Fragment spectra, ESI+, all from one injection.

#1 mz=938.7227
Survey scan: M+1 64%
{"ms2": [[105.0697, 73, "C8H9+"], [107.0852, 70, "C8H11+"], [109.1011, 41, "C8H13+"], [117.0695, 79, "C9H9+"], [119.0856, 88, "C9H11+"], [121.1009, 71, "C9H13+"], [131.0855, 100, "C10H11+"], [133.1008, 70, "C10H13+"], [145.1013, 62, "C11H13+"], [159.1164, 71, "C12H15+"], [173.1328, 44, "C13H17+"], [201.1634, 79, "C15H21+"], [335.2583, 48, "C21H35O3+"], [619.4727, 89, "C41H63O4+"]]}
ID: Lipid: TG 58:13 (C61H92O6, [M+NH4]+). Retention time: 1156 s. CE 30.

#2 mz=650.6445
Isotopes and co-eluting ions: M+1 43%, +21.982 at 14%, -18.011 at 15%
{"ms2": [[238.2529, 10, "C16H32N+"], [250.2527, 100, "C17H32N+"], [268.2638, 17, "C17H34NO+"], [632.6359, 5]]}
ID: Composition C42H84NO3+; not identified further. Retention time: 1150 s. CE 30.

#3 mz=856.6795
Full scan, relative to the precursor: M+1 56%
{"ms2": [[95.0855, 10, "C7H11+"], [97.1013, 6, "C7H13+"], [109.1012, 6, "C8H13+"], [123.1171, 5, "C9H15+"], [184.0721, 4], [306.2805, 5], [715.6604, 100, "C47H87O4+ loss of C2H8NO4P"], [716.6696, 5]]}
ID: Level 3: PE 44:2 | C49H94NO8P | [M+H]+. Retention time: 1153 s. CE 30.

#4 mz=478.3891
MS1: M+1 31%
{"ms2": [[88.1119, 100, "C5H14N+"]]}
ID: Composition C29H52NO4+; not identified further. Retention time: 1143 s. CE 30.

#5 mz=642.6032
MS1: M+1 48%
{"ms2": [[81.0695, 12, "C6H9+"], [95.0853, 14, "C7H11+"], [184.0736, 10], [267.2680, 16, "C18H35O+"], [280.2785, 10], [341.3039, 72, "C21H41O3+"], [487.2986, 11], [534.1157, 10], [607.5646, 100, "C39H75O4+ loss of H2O + NH3"]]}
ID: DG 18:0_18:0, C39H76O5, [M+NH4]+; diacylglycerol by its class-specific fragments. Retention time: 1148 s. CE 30.

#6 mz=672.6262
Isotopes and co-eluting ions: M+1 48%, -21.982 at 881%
{"ms2": [[88.1123, 5, "C5H14N+"], [89.0598, 11], [133.0861, 13], [182.0226, 4], [672.6266, 100, "precursor"]]}
ID: Lipid Cer 42:1;O2 (C42H83NO3, [M+Na]+); chains and positions are not fixed. Another ion of the same compound would help confirm this. Retention time: 1151 s. CE 30.

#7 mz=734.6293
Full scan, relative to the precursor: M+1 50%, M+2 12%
{"ms2": [[81.0698, 13, "C6H9+"], [83.0854, 17, "C6H11+"], [95.0853, 16, "C7H11+"], [109.1010, 16, "C8H13+"], [121.1009, 25, "C9H13+"], [135.1166, 19, "C10H15+"], [177.1636, 14, "C13H21+"], [195.1741, 10, "C13H23O+"], [283.2267, 25, "C17H31O3+"], [297.2421, 21, "C18H33O3+"], [477.3939, 24, "C30H53O4+"], [491.4097, 24, "C31H55O4+"], [505.4250, 100, "C32H57O4+"], [533.4565, 14, "C34H61O4+"]]}
ID: Level 3: TG 42:3 | C45H80O6 | [M+NH4]+. Retention time: 1145 s. CE 30.

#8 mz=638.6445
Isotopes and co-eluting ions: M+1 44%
{"ms2": [[68.9596, 6], [252.2683, 19, "C17H34N+"], [270.2790, 36, "C17H36NO+"], [288.2892, 8, "C17H38NO2+"], [368.3884, 18, "C24H50NO+"], [602.6210, 6, "C41H80NO+ loss of 2 H2O"], [620.6340, 100, "C41H82NO2+ loss of H2O"], [621.6365, 14]]}
ID: Likely formula C41H83NO3 ([M+H]+, ion C41H84NO3+). Likely class: Sphingolipids. Retention time: 1145 s. CE 30.

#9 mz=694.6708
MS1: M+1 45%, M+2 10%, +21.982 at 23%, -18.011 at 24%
{"ms2": [[238.2526, 24, "C16H32N+"], [250.2528, 100, "C17H32N+"], [268.2633, 16, "C17H34NO+"], [646.6518, 5], [658.6494, 12, "C44H84NO2+ loss of 2 H2O"]]}
ID: Composition C44H88NO4+; not identified further. Likely class: Sphingolipids. Retention time: 1162 s. CE 30.

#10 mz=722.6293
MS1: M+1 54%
{"ms2": [[81.0698, 6, "C6H9+"], [83.0854, 5, "C6H11+"], [85.0647, 13, "C5H9O+"], [95.0853, 8, "C7H11+"], [97.1010, 6, "C7H13+"], [109.1009, 5, "C8H13+"], [121.1010, 5, "C9H13+"], [135.1167, 4, "C10H15+"], [265.2524, 12, "C18H33O+"], [423.3467, 100, "C26H47O4+"], [424.3503, 7], [603.5346, 40, "C39H71O4+ loss of C5H13NO2"], [604.5375, 4]]}
ID: Likely formula C44H80O6 ([M+NH4]+, ion C44H84NO6+). Likely class: Glycerolipids. Retention time: 1143 s. CE 30.

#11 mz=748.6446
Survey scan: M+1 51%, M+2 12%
{"ms2": [[81.0698, 10, "C6H9+"], [83.0854, 16, "C6H11+"], [95.0854, 14, "C7H11+"], [97.1010, 7, "C7H13+"], [109.1010, 18, "C8H13+"], [121.1010, 21, "C9H13+"], [123.1165, 7, "C9H15+"], [135.1166, 16, "C10H15+"], [191.1794, 12, "C14H23+"], [209.1899, 13, "C14H25O+"], [283.2271, 15, "C17H31O3+"], [491.4095, 57, "C31H55O4+"], [505.4251, 100, "C32H57O4+"], [519.4401, 15, "C33H59O4+"]]}
ID: [M+NH4]+ of TG 43:3, C46H82O6 (rule-based lipid annotation). Retention time: 1159 s. CE 30.

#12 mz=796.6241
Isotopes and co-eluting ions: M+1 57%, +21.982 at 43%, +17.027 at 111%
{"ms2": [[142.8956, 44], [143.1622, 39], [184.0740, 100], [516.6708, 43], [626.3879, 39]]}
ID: Lipid: PC O-38:4 (C46H86NO7P, [M+H]+). Sum composition; the individual chains are not resolved. Retention time: 1158 s. CE 30.

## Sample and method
Sample origin: Caenorhabditis elegans
Acquired on: Thermo Orbitrap ID-X Tribrid
Material: whole worms (day 1 adults)
Method: positive mode lipidomics, C18
Genotype: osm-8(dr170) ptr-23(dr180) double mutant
Medium: NGM plates with OP50, 51 mM NaCl
Time: day 1 adult
This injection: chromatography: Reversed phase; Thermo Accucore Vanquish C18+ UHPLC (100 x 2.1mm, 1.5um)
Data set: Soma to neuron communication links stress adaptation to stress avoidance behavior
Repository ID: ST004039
